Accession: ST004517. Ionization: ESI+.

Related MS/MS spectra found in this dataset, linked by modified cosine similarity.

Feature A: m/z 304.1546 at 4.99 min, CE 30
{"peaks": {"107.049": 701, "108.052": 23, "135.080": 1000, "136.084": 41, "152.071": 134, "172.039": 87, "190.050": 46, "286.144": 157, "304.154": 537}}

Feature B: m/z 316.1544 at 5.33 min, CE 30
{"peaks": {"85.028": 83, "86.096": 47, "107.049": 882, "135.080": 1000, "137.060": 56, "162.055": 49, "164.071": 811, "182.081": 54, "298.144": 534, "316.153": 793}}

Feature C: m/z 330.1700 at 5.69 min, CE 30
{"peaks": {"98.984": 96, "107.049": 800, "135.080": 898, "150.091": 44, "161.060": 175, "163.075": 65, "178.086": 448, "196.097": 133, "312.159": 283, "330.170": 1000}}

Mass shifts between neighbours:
C = A +C2H2 (26.015)
B = A +C (12.000)

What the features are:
A: Assigned ions: 286.144 C17H20NO3+, 135.080 C9H11O+, 107.049 C7H7O+. C17H21NO4, seen as [M+H]+. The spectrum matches fenoterol, CC(Cc1ccc(O)cc1)NCC(O)c1cc(O)cc(O)c1 (MSI level 2). (Benzenoids / Benzene and substituted derivatives)
C: C19H24NO4+; most likely C19H23NO4 as [M+H]+. No structure assigned.
B: C18H22NO4+; most likely C18H21NO4 as [M+H]+. No structure assigned.
